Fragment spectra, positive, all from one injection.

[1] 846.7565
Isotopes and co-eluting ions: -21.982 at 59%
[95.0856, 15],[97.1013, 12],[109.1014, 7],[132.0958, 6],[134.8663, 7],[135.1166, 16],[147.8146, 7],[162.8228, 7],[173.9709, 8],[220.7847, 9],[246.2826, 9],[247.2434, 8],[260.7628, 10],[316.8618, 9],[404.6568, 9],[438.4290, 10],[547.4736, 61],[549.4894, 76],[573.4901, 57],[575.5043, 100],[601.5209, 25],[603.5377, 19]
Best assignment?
Level 3: TG 50:3 | C53H96O6 | [M+NH4]+. Only the total of carbons and double bonds is known. It comes off at 14.1 min. Collision energy 35.
Peak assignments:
  603.5377 = C39H71O4+
  601.5209 = C39H69O4+
  575.5043 = C37H67O4+
  573.4901 = C37H65O4+
  549.4894 = C35H65O4+
  547.4736 = C35H63O4+
  438.4290 = C28H56NO2+
  109.1014 = C8H13+
  97.1013 = C7H13+
  95.0856 = C7H11+

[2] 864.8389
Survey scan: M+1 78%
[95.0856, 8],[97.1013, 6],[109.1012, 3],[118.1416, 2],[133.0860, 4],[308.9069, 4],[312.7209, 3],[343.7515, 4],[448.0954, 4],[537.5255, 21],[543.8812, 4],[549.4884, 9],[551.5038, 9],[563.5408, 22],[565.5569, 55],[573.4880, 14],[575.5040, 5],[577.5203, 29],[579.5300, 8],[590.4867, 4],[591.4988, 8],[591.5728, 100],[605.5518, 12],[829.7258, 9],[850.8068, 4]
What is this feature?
Best ion formula, uncertain: C55H110NO5+. It comes off at 14.1 min. Collision energy 35.
Peak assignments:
  591.5728 = C39H75O3+
  565.5569 = C37H73O3+
  563.5408 = C37H71O3+
  551.5038 = C35H67O4+
  537.5255 = C35H69O3+
  97.1013 = C7H13+
  95.0856 = C7H11+

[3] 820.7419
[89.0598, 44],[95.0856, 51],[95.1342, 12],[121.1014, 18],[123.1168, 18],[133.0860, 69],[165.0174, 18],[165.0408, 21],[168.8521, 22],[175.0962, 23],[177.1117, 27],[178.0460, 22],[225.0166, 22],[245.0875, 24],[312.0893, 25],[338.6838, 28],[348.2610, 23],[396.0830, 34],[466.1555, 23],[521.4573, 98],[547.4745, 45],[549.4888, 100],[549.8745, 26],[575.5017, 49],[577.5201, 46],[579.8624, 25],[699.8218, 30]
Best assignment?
Best ion formula, uncertain: C51H98NO6+. It comes off at 14.1 min. Collision energy 35.
Peak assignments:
  577.5201 = C37H69O4+
  575.5017 = C37H67O4+
  549.4888 = C35H65O4+
  547.4745 = C35H63O4+
  521.4573 = C33H61O4+
  175.0962 = C8H15O4+
  165.0174 = C8H5O4+
  123.1168 = C9H15+
  95.0856 = C7H11+

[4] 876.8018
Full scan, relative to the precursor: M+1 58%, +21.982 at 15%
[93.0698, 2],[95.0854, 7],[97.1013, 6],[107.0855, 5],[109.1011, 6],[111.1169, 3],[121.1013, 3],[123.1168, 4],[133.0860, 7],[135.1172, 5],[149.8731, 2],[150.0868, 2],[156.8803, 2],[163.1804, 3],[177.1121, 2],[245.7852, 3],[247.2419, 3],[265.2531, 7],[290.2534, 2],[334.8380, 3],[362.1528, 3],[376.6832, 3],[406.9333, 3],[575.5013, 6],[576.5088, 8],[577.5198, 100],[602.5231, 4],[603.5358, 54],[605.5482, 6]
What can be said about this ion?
[M+NH4]+ of TG 52:2, C55H102O6 (rule-based lipid annotation). Sum composition; the individual chains are not resolved. It comes off at 14.1 min. Collision energy 35.
Peak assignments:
  605.5482 = C39H73O4+
  603.5358 = C39H71O4+
  577.5198 = C37H69O4+
  575.5013 = C37H67O4+
  265.2531 = C18H33O+
  123.1168 = C9H15+
  109.1011 = C8H13+
  107.0855 = C8H11+
  97.1013 = C7H13+
  95.0854 = C7H11+

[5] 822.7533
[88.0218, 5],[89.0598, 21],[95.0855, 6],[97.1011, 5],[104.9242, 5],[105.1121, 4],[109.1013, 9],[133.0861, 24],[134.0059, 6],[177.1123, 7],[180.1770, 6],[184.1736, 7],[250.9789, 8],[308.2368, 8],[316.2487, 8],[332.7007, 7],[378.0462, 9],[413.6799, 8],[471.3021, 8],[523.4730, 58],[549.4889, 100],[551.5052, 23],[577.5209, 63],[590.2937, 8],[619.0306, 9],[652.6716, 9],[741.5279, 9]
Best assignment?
C51H100NO6+; most likely C51H96O6 as [M+NH4]+. No structure assigned. Class: Glycerolipids. It comes off at 14.1 min. Collision energy 35.
Peak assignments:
  577.5209 = C37H69O4+
  551.5052 = C35H67O4+
  549.4889 = C35H65O4+
  523.4730 = C33H63O4+
  316.2487 = C17H34NO4+
  308.2368 = C22H30N+
  109.1013 = C8H13+
  97.1011 = C7H13+
  95.0855 = C7H11+

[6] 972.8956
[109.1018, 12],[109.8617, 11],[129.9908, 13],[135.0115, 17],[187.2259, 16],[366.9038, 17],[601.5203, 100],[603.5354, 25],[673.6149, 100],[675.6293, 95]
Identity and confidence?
Level 3: TG 59:3 | C62H114O6 | [M+NH4]+. Sum composition; the individual chains are not resolved. It comes off at 14.1 min. Collision energy 35.
Peak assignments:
  675.6293 = C44H83O4+
  673.6149 = C44H81O4+
  603.5354 = C39H71O4+
  601.5203 = C39H69O4+
  129.9908 = C4H2O5+•
  109.1018 = C8H13+

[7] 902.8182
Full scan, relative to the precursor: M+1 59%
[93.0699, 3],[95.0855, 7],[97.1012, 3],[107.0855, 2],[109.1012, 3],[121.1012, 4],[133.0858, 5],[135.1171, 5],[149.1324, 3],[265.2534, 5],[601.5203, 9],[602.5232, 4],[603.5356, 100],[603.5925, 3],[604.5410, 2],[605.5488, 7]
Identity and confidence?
[M+NH4]+ of TG 54:3, C57H104O6 (rule-based lipid annotation). It comes off at 14.1 min. Collision energy 35.
Peak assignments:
  605.5488 = C39H73O4+
  603.5356 = C39H71O4+
  601.5203 = C39H69O4+
  265.2534 = C18H33O+
  95.0855 = C7H11+

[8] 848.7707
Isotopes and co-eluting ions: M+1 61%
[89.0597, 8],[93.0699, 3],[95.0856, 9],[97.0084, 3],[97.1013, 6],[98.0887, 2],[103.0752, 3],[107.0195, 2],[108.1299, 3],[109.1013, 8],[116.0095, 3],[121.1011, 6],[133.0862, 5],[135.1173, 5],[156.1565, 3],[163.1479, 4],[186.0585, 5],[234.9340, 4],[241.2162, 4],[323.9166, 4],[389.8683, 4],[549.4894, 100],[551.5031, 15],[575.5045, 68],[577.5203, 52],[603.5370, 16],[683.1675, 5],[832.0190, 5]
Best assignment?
triacylglycerol; TG 50:2; C53H98O6; [M+NH4]+. Sum composition; the individual chains are not resolved. It comes off at 14.1 min. Collision energy 35.
Peak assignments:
  603.5370 = C39H71O4+
  577.5203 = C37H69O4+
  575.5045 = C37H67O4+
  551.5031 = C35H67O4+
  549.4894 = C35H65O4+
  241.2162 = C15H29O2+
  163.1479 = C12H19+
  109.1013 = C8H13+
  97.1013 = C7H13+
  95.0856 = C7H11+

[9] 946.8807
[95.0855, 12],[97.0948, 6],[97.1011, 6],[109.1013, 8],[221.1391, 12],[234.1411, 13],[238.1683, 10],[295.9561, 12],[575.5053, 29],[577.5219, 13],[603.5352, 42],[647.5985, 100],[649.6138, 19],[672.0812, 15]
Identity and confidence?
Best ion formula, uncertain: C60H116NO6+. It comes off at 14.1 min. Collision energy 35.
Peak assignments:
  649.6138 = C42H81O4+
  647.5985 = C42H79O4+
  603.5352 = C39H71O4+
  577.5219 = C37H69O4+
  575.5053 = C37H67O4+
  234.1411 = C18H18+•
  109.1013 = C8H13+
  97.1011 = C7H13+
  95.0855 = C7H11+

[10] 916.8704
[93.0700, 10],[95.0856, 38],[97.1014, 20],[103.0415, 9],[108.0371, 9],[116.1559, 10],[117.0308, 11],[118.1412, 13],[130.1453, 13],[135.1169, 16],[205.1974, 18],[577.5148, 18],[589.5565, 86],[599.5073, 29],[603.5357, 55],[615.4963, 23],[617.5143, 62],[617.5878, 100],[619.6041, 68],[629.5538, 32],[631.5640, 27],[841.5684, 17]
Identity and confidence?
C59H114NO5+; most likely C59H110O5 as [M+NH4]+. No structure assigned. It comes off at 14.1 min. Collision energy 35.
Peak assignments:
  631.5640 = C41H75O4+
  619.6041 = C41H79O3+
  617.5878 = C41H77O3+
  603.5357 = C39H71O4+
  589.5565 = C39H73O3+
  97.1014 = C7H13+
  95.0856 = C7H11+
  93.0700 = C7H9+

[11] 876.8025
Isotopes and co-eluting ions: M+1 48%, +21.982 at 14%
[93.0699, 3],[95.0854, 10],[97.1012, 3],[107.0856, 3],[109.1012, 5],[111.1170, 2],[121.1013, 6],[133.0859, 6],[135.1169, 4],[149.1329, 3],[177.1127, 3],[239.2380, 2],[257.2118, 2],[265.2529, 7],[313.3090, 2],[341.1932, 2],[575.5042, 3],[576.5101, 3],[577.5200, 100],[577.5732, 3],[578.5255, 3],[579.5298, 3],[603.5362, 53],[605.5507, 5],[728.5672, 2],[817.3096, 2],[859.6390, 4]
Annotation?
triacylglycerol; TG 52:2; C55H102O6; [M+NH4]+. It comes off at 14.1 min. Collision energy 35.
Peak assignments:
  605.5507 = C39H73O4+
  603.5362 = C39H71O4+
  577.5200 = C37H69O4+
  265.2529 = C18H33O+
  109.1012 = C8H13+
  95.0854 = C7H11+

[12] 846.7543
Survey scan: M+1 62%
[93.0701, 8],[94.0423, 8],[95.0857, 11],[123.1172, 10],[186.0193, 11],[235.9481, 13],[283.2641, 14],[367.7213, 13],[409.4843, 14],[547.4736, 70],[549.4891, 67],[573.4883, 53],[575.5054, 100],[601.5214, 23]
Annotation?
Level 3: TG 50:3 | C53H96O6 | [M+NH4]+. It comes off at 14.1 min. Collision energy 35.
Peak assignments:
  601.5214 = C39H69O4+
  575.5054 = C37H67O4+
  573.4883 = C37H65O4+
  549.4891 = C35H65O4+
  547.4736 = C35H63O4+
  283.2641 = C18H35O2+
  123.1172 = C9H15+
  95.0857 = C7H11+
  93.0701 = C7H9+

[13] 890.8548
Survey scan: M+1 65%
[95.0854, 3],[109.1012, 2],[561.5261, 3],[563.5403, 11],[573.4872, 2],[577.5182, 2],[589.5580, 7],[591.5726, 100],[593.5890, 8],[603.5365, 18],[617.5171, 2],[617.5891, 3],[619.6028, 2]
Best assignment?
C57H112NO5+; most likely C57H108O5 as [M+NH4]+. No structure assigned. It comes off at 14.1 min. Collision energy 35.
Peak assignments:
  593.5890 = C39H77O3+
  591.5726 = C39H75O3+
  589.5580 = C39H73O3+
  563.5403 = C37H71O3+

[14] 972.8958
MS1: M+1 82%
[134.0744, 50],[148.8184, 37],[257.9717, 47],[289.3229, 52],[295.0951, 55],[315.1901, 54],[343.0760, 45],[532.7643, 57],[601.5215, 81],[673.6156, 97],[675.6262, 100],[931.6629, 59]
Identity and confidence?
triacylglycerol; TG 59:3; C62H114O6; [M+NH4]+. It comes off at 14.2 min. Collision energy 35.
Peak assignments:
  675.6262 = C44H83O4+
  673.6156 = C44H81O4+
  601.5215 = C39H69O4+

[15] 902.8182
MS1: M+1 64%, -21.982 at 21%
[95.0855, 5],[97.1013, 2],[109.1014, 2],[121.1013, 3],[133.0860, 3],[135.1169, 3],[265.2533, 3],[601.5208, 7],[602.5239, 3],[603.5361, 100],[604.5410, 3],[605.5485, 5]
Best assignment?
Level 3: TG 54:3 | C57H104O6 | [M+NH4]+. Only the total of carbons and double bonds is known. It comes off at 14.2 min. Collision energy 35.
Peak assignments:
  605.5485 = C39H73O4+
  603.5361 = C39H71O4+
  601.5208 = C39H69O4+
  95.0855 = C7H11+

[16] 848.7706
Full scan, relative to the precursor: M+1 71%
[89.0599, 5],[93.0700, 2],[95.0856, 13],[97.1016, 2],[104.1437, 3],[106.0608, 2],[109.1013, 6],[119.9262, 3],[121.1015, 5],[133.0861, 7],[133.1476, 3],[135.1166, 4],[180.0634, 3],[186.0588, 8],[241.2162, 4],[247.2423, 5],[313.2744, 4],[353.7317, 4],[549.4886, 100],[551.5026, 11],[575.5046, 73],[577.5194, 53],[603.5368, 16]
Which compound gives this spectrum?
triacylglycerol; TG 50:2; C53H98O6; [M+NH4]+. Only the total of carbons and double bonds is known. It comes off at 14.2 min. Collision energy 35.
Peak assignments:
  603.5368 = C39H71O4+
  577.5194 = C37H69O4+
  575.5046 = C37H67O4+
  551.5026 = C35H67O4+
  549.4886 = C35H65O4+
  247.2423 = C18H31+
  241.2162 = C15H29O2+
  109.1013 = C8H13+
  95.0856 = C7H11+

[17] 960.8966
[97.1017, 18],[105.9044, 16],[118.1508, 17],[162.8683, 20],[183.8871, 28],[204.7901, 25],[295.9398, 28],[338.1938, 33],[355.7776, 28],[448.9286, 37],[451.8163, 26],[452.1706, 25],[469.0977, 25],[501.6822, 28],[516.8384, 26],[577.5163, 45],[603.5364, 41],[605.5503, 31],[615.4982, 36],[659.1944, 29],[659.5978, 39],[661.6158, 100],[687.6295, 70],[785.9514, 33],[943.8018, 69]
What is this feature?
[M+NH4]+ of TG 58:2, C61H114O6 (rule-based lipid annotation). Sum composition; the individual chains are not resolved. It comes off at 14.2 min. Collision energy 35.
Peak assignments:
  687.6295 = C45H83O4+
  661.6158 = C43H81O4+
  659.5978 = C43H79O4+
  605.5503 = C39H73O4+
  603.5364 = C39H71O4+
  97.1017 = C7H13+

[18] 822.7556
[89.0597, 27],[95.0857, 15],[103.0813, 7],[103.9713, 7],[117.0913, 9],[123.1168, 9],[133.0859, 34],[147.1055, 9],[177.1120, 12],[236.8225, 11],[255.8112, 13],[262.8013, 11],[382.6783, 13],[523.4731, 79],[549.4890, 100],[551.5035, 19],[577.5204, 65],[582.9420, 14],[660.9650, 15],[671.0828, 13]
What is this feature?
Lipid: TG 48:1 (C51H96O6, [M+NH4]+). It comes off at 14.2 min. Collision energy 35.
Peak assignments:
  577.5204 = C37H69O4+
  551.5035 = C35H67O4+
  549.4890 = C35H65O4+
  523.4731 = C33H63O4+
  123.1168 = C9H15+
  117.0913 = C6H13O2+
  95.0857 = C7H11+

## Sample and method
Organism or sample type: Homo sapiens
MS platform: Obitrap ID-X Tribrid
Method: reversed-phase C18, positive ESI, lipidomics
Material: tibial bone
Decomposition stage: Fresh
Time: 2-10 days (fresh, pre-placement)
Clinical group: deceased body donor
Title: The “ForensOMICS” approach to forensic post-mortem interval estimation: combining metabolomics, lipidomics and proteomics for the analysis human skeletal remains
